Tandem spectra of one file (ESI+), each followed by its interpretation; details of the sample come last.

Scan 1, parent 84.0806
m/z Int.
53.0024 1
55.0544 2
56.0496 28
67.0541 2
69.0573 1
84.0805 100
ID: Ion formula C5H10N+; adduct and structure open. (p = 1.00). Retention time: 6.2 min.
Peak assignments: m/z 84.0805 precursor; m/z 67.0541 C5H7+; m/z 56.0496 C3H6N+; m/z 55.0544 C4H7+

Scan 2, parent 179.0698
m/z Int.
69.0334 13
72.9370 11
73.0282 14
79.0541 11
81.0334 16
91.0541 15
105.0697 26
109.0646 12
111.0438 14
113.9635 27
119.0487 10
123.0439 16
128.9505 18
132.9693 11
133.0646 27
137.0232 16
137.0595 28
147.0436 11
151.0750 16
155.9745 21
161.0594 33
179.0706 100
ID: Ion formula C10H11O3+; adduct and structure open. (p = 0.99). Retention time: 6.6 min.
Peak assignments: m/z 179.0706 precursor; m/z 161.0594 C10H9O2+; m/z 151.0750 C9H11O2+; m/z 147.0436 C9H7O2+; m/z 137.0595 C8H9O2+; m/z 137.0232 C7H5O3+; m/z 133.0646 C9H9O+; m/z 123.0439 C7H7O2+; m/z 119.0487 C8H7O+; m/z 111.0438 C6H7O2+; m/z 109.0646 C7H9O+; m/z 105.0697 C8H9+; m/z 91.0541 C7H7+; m/z 81.0334 C5H5O+; m/z 79.0541 C6H7+; m/z 73.0282 C3H5O2+; m/z 69.0334 C4H5O+

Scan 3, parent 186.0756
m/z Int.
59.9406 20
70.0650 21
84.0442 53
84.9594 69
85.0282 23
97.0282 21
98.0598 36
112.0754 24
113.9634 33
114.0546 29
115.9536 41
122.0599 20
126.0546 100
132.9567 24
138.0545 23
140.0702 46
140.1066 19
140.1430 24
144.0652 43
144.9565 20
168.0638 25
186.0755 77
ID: Ion formula C8H12NO4+; adduct and structure open. (p = 0.98). Retention time: 6.7 min.
Peak assignments: m/z 186.0755 precursor; m/z 144.0652 C6H10NO3+; m/z 140.0702 C7H10NO2+; m/z 138.0545 C7H8NO2+; m/z 126.0546 C6H8NO2+; m/z 122.0599 C7H8NO+; m/z 114.0546 C5H8NO2+; m/z 112.0754 C6H10NO+; m/z 98.0598 C5H8NO+; m/z 97.0282 C5H5O2+; m/z 85.0282 C4H5O2+; m/z 84.0442 C4H6NO+; m/z 70.0650 C4H8N+

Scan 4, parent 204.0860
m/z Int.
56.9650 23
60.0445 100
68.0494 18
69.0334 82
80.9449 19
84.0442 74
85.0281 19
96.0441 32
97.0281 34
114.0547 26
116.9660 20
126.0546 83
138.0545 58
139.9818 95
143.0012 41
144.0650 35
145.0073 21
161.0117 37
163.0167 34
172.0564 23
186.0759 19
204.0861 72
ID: Ion formula C8H14NO5+; adduct and structure open. (p = 1.00). Retention time: 6.2 min.
Peak assignments: m/z 204.0861 precursor; m/z 186.0759 C8H12NO4+; m/z 144.0650 C6H10NO3+; m/z 138.0545 C7H8NO2+; m/z 126.0546 C6H8NO2+; m/z 114.0547 C5H8NO2+; m/z 97.0281 C5H5O2+; m/z 96.0441 C5H6NO+; m/z 85.0281 C4H5O2+; m/z 84.0442 C4H6NO+; m/z 69.0334 C4H5O+; m/z 68.0494 C4H6N+; m/z 60.0445 C2H6NO+

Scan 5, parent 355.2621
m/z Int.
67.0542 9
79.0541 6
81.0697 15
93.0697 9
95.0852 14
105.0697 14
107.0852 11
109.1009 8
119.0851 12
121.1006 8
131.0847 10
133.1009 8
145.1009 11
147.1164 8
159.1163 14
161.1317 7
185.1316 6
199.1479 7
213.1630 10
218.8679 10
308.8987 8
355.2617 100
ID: Level 4: C24H35O2+. Retention time: 6.2 min.
Peak assignments: m/z 355.2617 precursor; m/z 213.1630 C16H21+; m/z 199.1479 C15H19+; m/z 185.1316 C14H17+; m/z 161.1317 C12H17+; m/z 159.1163 C12H15+; m/z 147.1164 C11H15+; m/z 145.1009 C11H13+; m/z 133.1009 C10H13+; m/z 131.0847 C10H11+; m/z 121.1006 C9H13+; m/z 119.0851 C9H11+; m/z 109.1009 C8H13+; m/z 107.0852 C8H11+; m/z 105.0697 C8H9+; m/z 95.0852 C7H11+; m/z 93.0697 C7H9+; m/z 81.0697 C6H9+; m/z 79.0541 C6H7+; m/z 67.0542 C5H7+

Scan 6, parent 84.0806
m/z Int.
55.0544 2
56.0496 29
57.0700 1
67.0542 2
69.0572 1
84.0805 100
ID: Ion formula C5H10N+; adduct and structure open. (p = 1.00). Retention time: 6.4 min.
Peak assignments: m/z 84.0805 precursor; m/z 67.0542 C5H7+; m/z 56.0496 C3H6N+; m/z 55.0544 C4H7+

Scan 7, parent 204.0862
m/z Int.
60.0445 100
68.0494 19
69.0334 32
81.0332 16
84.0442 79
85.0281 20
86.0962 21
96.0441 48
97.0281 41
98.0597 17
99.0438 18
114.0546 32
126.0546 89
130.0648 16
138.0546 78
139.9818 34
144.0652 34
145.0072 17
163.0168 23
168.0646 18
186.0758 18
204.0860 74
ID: Ion formula C8H14NO5+; adduct and structure open. Likely class: Organooxygen compounds. (p = 1.00). Retention time: 6.5 min.
Peak assignments: m/z 204.0860 precursor; m/z 186.0758 C8H12NO4+; m/z 168.0646 C8H10NO3+; m/z 144.0652 C6H10NO3+; m/z 138.0546 C7H8NO2+; m/z 126.0546 C6H8NO2+; m/z 114.0546 C5H8NO2+; m/z 99.0438 C5H7O2+; m/z 98.0597 C5H8NO+; m/z 97.0281 C5H5O2+; m/z 96.0441 C5H6NO+; m/z 86.0962 C5H12N+; m/z 85.0281 C4H5O2+; m/z 84.0442 C4H6NO+; m/z 81.0332 C5H5O+; m/z 69.0334 C4H5O+; m/z 68.0494 C4H6N+; m/z 60.0445 C2H6NO+

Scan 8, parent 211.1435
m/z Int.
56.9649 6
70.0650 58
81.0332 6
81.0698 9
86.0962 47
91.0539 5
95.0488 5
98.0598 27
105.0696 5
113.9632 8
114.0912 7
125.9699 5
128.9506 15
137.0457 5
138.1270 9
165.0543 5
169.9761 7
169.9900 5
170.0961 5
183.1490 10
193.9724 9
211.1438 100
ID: C11H19N2O2+; most likely C11H18N2O2 as [M+H]+. No structure assigned. (p = 0.90). Retention time: 6.1 min.
Structure candidates for C11H18N2O2 [M+H]+, most likely first: Cyclo(proline-leucine), CC(C)CC1NC(=O)C2CCCN2C1=O, p=0.11; not listed, p=0.89
Peak assignments: m/z 211.1438 precursor; m/z 183.1490 C10H19N2O+; m/z 138.1270 C9H16N+; m/z 114.0912 C6H12NO+; m/z 105.0696 C8H9+; m/z 98.0598 C5H8NO+; m/z 95.0488 C6H7O+; m/z 91.0539 C7H7+; m/z 86.0962 C5H12N+; m/z 81.0698 C6H9+; m/z 81.0332 C5H5O+; m/z 70.0650 C4H8N+

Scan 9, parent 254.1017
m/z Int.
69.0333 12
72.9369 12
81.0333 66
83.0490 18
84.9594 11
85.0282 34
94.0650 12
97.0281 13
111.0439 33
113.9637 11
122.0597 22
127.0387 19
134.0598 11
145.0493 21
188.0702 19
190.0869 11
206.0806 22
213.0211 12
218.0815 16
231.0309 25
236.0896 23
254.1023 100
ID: Ion formula C12H16NO5+; adduct and structure open. (p = 0.99). Retention time: 6.6 min.
Structure candidates, most likely first: O=C(CNc1ccc(O)cc1)C(O)C(O)C(O)CO as [M+H-H2O]+ (in silico), p=0.07; O=Cc1ccc2n1CC1(CC(O)C(O)CO1)OC2 as [M+H]+, p=0.05; not listed, p=0.88
Peak assignments: m/z 254.1023 precursor; m/z 218.0815 C12H12NO3+; m/z 206.0806 C11H12NO3+; m/z 188.0702 C11H10NO2+; m/z 145.0493 C6H9O4+; m/z 134.0598 C8H8NO+; m/z 127.0387 C6H7O3+; m/z 122.0597 C7H8NO+; m/z 111.0439 C6H7O2+; m/z 97.0281 C5H5O2+; m/z 94.0650 C6H8N+; m/z 85.0282 C4H5O2+; m/z 83.0490 C5H7O+; m/z 81.0333 C5H5O+; m/z 69.0333 C4H5O+

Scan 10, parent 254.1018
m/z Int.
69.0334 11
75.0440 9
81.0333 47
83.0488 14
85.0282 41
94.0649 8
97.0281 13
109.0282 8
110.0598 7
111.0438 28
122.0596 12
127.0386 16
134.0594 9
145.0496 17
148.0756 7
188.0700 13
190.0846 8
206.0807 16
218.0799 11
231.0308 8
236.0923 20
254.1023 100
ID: Ion formula C12H16NO5+; adduct and structure open. (p = 0.99). Retention time: 6.7 min.
Peak assignments: m/z 254.1023 precursor; m/z 218.0799 C12H12NO3+; m/z 206.0807 C11H12NO3+; m/z 188.0700 C11H10NO2+; m/z 148.0756 C9H10NO+; m/z 145.0496 C6H9O4+; m/z 134.0594 C8H8NO+; m/z 127.0386 C6H7O3+; m/z 122.0596 C7H8NO+; m/z 111.0438 C6H7O2+; m/z 110.0598 C6H8NO+; m/z 109.0282 C6H5O2+; m/z 97.0281 C5H5O2+; m/z 94.0649 C6H8N+; m/z 85.0282 C4H5O2+; m/z 83.0488 C5H7O+; m/z 81.0333 C5H5O+; m/z 75.0440 C3H7O2+; m/z 69.0334 C4H5O+

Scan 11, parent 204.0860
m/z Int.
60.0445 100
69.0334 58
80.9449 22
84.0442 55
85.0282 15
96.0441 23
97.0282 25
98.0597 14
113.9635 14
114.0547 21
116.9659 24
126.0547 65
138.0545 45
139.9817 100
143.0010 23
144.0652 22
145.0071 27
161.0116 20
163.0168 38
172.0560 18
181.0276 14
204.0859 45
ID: Ion formula C8H14NO5+; adduct and structure open. (p = 0.94). Retention time: 6.4 min.
Structure candidates, most likely first: N-Acetyl-glucopyranosylamine, CC(=O)NC1OC(CO)C(O)C(O)C1O as [M+H-H2O]+, p=0.18; N-acetylglucosamine, CC(=O)NC1C(O)OC(CO)C(O)C1O as [M+H-H2O]+, p=0.06; CC(=O)NC1C(O)C2COC(O2)C1O as [M+H]+, p=0.06; not listed, p=0.70
Peak assignments: m/z 204.0859 precursor; m/z 144.0652 C6H10NO3+; m/z 138.0545 C7H8NO2+; m/z 126.0547 C6H8NO2+; m/z 114.0547 C5H8NO2+; m/z 98.0597 C5H8NO+; m/z 97.0282 C5H5O2+; m/z 96.0441 C5H6NO+; m/z 85.0282 C4H5O2+; m/z 84.0442 C4H6NO+; m/z 69.0334 C4H5O+; m/z 60.0445 C2H6NO+

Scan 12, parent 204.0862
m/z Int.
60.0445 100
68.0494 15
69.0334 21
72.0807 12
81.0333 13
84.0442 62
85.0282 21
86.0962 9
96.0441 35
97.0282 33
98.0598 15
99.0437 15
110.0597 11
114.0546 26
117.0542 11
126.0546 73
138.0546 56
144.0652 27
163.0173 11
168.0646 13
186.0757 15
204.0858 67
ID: Ion formula C8H14NO5+; adduct and structure open. Likely class: Organooxygen compounds. (p = 1.00). Retention time: 6.7 min.
Peak assignments: m/z 204.0858 precursor; m/z 186.0757 C8H12NO4+; m/z 168.0646 C8H10NO3+; m/z 144.0652 C6H10NO3+; m/z 138.0546 C7H8NO2+; m/z 126.0546 C6H8NO2+; m/z 117.0542 C5H9O3+; m/z 114.0546 C5H8NO2+; m/z 110.0597 C6H8NO+; m/z 99.0437 C5H7O2+; m/z 98.0598 C5H8NO+; m/z 97.0282 C5H5O2+; m/z 96.0441 C5H6NO+; m/z 86.0962 C5H12N+; m/z 85.0282 C4H5O2+; m/z 84.0442 C4H6NO+; m/z 81.0333 C5H5O+; m/z 72.0807 C4H10N+; m/z 69.0334 C4H5O+; m/z 68.0494 C4H6N+; m/z 60.0445 C2H6NO+

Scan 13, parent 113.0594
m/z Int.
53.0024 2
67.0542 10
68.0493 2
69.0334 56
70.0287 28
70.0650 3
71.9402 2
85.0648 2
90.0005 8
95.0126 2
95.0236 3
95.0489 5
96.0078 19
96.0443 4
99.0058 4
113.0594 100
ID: Ion formula C6H9O2+; adduct and structure open. Likely class: Carboxylic acids and derivatives. (p = 0.99). Retention time: 6.6 min.
Structure candidates for C6H10O3 [M+H-H2O]+, most likely first: (Hydroxyethyl)methacrylate, C=C(C)C(=O)OCCO, p=0.49; not listed, p=0.51
Peak assignments: m/z 113.0594 precursor; m/z 95.0489 C6H7O+; m/z 69.0334 C4H5O+; m/z 67.0542 C5H7+

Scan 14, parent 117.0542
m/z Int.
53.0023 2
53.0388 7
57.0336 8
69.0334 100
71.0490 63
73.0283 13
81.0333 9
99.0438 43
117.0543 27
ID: Level 3: related to the [M+H-H2O]+ ion of Monomethyl glutaric acid, COC(=O)CCCC(=O)O, with -C (-12.0000 Da). Ion formula C5H9O3+. The link is tentative. Retention time: 6.7 min.
Peak assignments: m/z 117.0543 precursor; m/z 99.0438 C5H7O2+; m/z 81.0333 C5H5O+; m/z 73.0283 C3H5O2+; m/z 71.0490 C4H7O+; m/z 69.0334 C4H5O+; m/z 57.0336 C3H5O+; m/z 53.0388 C4H5+

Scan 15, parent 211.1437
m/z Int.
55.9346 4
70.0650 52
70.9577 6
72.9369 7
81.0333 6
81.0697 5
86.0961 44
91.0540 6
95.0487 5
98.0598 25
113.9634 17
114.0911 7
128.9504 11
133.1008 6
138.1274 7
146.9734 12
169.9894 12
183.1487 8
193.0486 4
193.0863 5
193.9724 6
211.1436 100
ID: Ion formula C11H19N2O2+; adduct and structure open. Likely class: Carboxylic acids and derivatives. (p = 0.98). Retention time: 6.5 min.
Structure candidates for C11H18N2O2 [M+H]+, most likely first: Cyclo(proline-leucine), CC(C)CC1NC(=O)C2CCCN2C1=O, p=0.11; not listed, p=0.89
Peak assignments: m/z 211.1436 precursor; m/z 183.1487 C10H19N2O+; m/z 138.1274 C9H16N+; m/z 133.1008 C10H13+; m/z 114.0911 C6H12NO+; m/z 98.0598 C5H8NO+; m/z 95.0487 C6H7O+; m/z 91.0540 C7H7+; m/z 86.0961 C5H12N+; m/z 81.0697 C6H9+; m/z 81.0333 C5H5O+; m/z 70.0650 C4H8N+

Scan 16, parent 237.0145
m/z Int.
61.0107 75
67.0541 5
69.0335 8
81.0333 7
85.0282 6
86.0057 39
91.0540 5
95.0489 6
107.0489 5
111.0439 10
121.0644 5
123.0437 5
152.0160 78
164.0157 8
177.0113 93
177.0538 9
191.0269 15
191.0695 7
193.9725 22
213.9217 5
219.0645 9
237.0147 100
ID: C10H9N2OS2+; most likely C10H8N2OS2 as [M+H]+. No structure assigned. Likely class: Benzothiazoles. (p = 0.98). Retention time: 6.9 min.
Structure candidates for C10H8N2OS2 [M+H]+, most likely first: 2-(4,5-dihydro-1,3-thiazol-2-yl)-1,3-benzothiazol-6-ol, Oc1ccc2nc(C3=NCCS3)sc2c1, p=0.23; 2-(4,5-dihydro-1,3-thiazol-2-yl)-1,2-benzothiazol-3-one, O=c1c2ccccc2sn1C1=NCCS1, p=0.13; not listed, p=0.64
Peak assignments: m/z 237.0147 precursor; m/z 191.0269 C9H7N2OS+; m/z 177.0113 C8H5N2OS+; m/z 164.0157 C8H6NOS+; m/z 152.0160 C7H6NOS+; m/z 107.0489 C7H7O+; m/z 95.0489 C6H7O+; m/z 91.0540 C7H7+; m/z 86.0057 C3H4NS+; m/z 81.0333 C5H5O+; m/z 69.0335 C4H5O+; m/z 61.0107 C2H5S+

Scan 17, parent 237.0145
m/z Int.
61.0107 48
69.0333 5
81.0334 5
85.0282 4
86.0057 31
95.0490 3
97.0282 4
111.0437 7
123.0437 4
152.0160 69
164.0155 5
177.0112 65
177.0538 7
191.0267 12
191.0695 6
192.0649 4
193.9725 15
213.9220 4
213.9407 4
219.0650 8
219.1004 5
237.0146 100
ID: C10H9N2OS2+; most likely C10H8N2OS2 as [M+H]+. No structure assigned. Likely class: Benzothiazoles. (p = 0.98). Retention time: 6.7 min.
Structure candidates for C10H8N2OS2 [M+H]+, most likely first: 2-(4,5-dihydro-1,3-thiazol-2-yl)-1,3-benzothiazol-6-ol, Oc1ccc2nc(C3=NCCS3)sc2c1, p=0.23; 2-(4,5-dihydro-1,3-thiazol-2-yl)-1,2-benzothiazol-3-one, O=c1c2ccccc2sn1C1=NCCS1, p=0.13; not listed, p=0.64
Peak assignments: m/z 237.0146 precursor; m/z 191.0267 C9H7N2OS+; m/z 177.0112 C8H5N2OS+; m/z 164.0155 C8H6NOS+; m/z 152.0160 C7H6NOS+; m/z 95.0490 C6H7O+; m/z 86.0057 C3H4NS+; m/z 81.0334 C5H5O+; m/z 69.0333 C4H5O+; m/z 61.0107 C2H5S+

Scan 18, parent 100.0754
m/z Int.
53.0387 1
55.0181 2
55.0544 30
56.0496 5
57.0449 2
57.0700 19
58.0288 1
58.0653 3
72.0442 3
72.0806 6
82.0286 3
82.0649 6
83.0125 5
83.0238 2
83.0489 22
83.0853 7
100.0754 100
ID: Ion formula C5H10NO+; adduct and structure open. (p = 1.00). Retention time: 6.4 min.
Peak assignments: m/z 100.0754 precursor; m/z 83.0489 C5H7O+; m/z 82.0649 C5H8N+; m/z 72.0806 C4H10N+; m/z 72.0442 C3H6NO+; m/z 58.0653 C3H8N+; m/z 57.0700 C4H9+; m/z 56.0496 C3H6N+; m/z 55.0544 C4H7+; m/z 55.0181 C3H3O+

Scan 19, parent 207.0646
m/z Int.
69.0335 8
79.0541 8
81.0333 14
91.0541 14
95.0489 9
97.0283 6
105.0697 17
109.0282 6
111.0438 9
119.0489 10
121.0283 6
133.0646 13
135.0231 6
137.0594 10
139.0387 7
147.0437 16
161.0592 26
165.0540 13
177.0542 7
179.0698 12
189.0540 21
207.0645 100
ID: Ion formula C11H11O4+; adduct and structure open. (p = 0.99). Retention time: 6.7 min.
Peak assignments: m/z 207.0645 precursor; m/z 189.0540 C11H9O3+; m/z 179.0698 C10H11O3+; m/z 177.0542 C10H9O3+; m/z 165.0540 C9H9O3+; m/z 161.0592 C10H9O2+; m/z 147.0437 C9H7O2+; m/z 139.0387 C7H7O3+; m/z 137.0594 C8H9O2+; m/z 133.0646 C9H9O+; m/z 121.0283 C7H5O2+; m/z 119.0489 C8H7O+; m/z 111.0438 C6H7O2+; m/z 109.0282 C6H5O2+; m/z 105.0697 C8H9+; m/z 97.0283 C5H5O2+; m/z 95.0489 C6H7O+; m/z 91.0541 C7H7+; m/z 81.0333 C5H5O+; m/z 79.0541 C6H7+; m/z 69.0335 C4H5O+

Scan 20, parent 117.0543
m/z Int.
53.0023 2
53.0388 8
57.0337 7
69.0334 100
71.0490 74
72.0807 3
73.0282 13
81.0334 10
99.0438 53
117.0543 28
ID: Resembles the [M+H-H2O]+ spectrum of Monomethyl glutaric acid (COC(=O)CCCC(=O)O, m/z 129.0546); the precursor differs by -C. Ion formula C5H9O3+. The formula is firmer than the structure. Retention time: 6.9 min.
Peak assignments: m/z 117.0543 precursor; m/z 99.0438 C5H7O2+; m/z 81.0334 C5H5O+; m/z 73.0282 C3H5O2+; m/z 71.0490 C4H7O+; m/z 69.0334 C4H5O+; m/z 57.0337 C3H5O+; m/z 53.0388 C4H5+

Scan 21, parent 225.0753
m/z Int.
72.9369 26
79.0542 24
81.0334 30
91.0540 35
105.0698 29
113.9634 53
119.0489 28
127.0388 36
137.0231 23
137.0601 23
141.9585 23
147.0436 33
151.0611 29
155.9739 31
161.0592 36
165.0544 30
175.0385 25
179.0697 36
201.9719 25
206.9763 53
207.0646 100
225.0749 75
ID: Ion formula C11H13O5+; adduct and structure open. (p = 0.99). Retention time: 6.6 min.
Peak assignments: m/z 225.0749 precursor; m/z 207.0646 C11H11O4+; m/z 179.0697 C10H11O3+; m/z 175.0385 C10H7O3+; m/z 165.0544 C9H9O3+; m/z 161.0592 C10H9O2+; m/z 147.0436 C9H7O2+; m/z 137.0601 C8H9O2+; m/z 137.0231 C7H5O3+; m/z 127.0388 C6H7O3+; m/z 119.0489 C8H7O+; m/z 105.0698 C8H9+; m/z 91.0540 C7H7+; m/z 81.0334 C5H5O+; m/z 79.0542 C6H7+

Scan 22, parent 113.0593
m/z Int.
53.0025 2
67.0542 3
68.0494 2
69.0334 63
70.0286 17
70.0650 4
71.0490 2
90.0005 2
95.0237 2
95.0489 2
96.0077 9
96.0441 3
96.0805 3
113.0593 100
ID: Ion formula C6H9O2+; adduct and structure open. Likely class: Carboxylic acids and derivatives. (p = 0.99). Retention time: 6.2 min.
Structure candidates for C6H10O3 [M+H-H2O]+, most likely first: (Hydroxyethyl)methacrylate, C=C(C)C(=O)OCCO, p=0.49; not listed, p=0.51
Peak assignments: m/z 113.0593 precursor; m/z 69.0334 C4H5O+; m/z 67.0542 C5H7+

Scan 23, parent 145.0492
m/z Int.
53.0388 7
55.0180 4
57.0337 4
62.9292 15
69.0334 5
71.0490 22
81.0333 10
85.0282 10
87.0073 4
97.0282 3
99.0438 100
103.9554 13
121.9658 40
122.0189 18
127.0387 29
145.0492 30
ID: Ion formula C6H9O4+; adduct and structure open. (p = 0.99). Retention time: 6.7 min.
Peak assignments: m/z 145.0492 precursor; m/z 127.0387 C6H7O3+; m/z 99.0438 C5H7O2+; m/z 87.0073 C3H3O3+; m/z 85.0282 C4H5O2+; m/z 81.0333 C5H5O+; m/z 71.0490 C4H7O+; m/z 69.0334 C4H5O+; m/z 57.0337 C3H5O+; m/z 53.0388 C4H5+

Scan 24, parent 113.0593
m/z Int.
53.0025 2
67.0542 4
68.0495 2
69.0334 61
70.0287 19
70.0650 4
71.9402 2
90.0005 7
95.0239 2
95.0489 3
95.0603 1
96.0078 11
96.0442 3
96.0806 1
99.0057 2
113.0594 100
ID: Ion formula C6H9O2+; adduct and structure open. Likely class: Carboxylic acids and derivatives. (p = 0.99). Retention time: 6.4 min.
Structure candidates for C6H10O3 [M+H-H2O]+, most likely first: (Hydroxyethyl)methacrylate, C=C(C)C(=O)OCCO, p=0.49; not listed, p=0.51
Peak assignments: m/z 113.0594 precursor; m/z 95.0489 C6H7O+; m/z 69.0334 C4H5O+; m/z 67.0542 C5H7+

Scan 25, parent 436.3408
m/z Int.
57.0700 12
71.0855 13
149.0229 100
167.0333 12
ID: C26H46NO4+; most likely C26H42O4 as [M+NH4]+. No structure assigned. Likely class: Benzene and substituted derivatives. (p = 0.98). Retention time: 6.6 min.
Peak assignments: m/z 167.0333 C8H7O4+; m/z 149.0229 C8H5O3+; m/z 71.0855 C5H11+; m/z 57.0700 C4H9+

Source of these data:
Organism: Mus musculus
Mass spectrometer: Q Exactive
Preparation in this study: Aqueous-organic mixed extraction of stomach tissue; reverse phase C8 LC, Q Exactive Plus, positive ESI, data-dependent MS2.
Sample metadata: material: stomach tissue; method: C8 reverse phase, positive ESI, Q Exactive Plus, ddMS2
Study: Mice GIMap Stomach Positive
Accession: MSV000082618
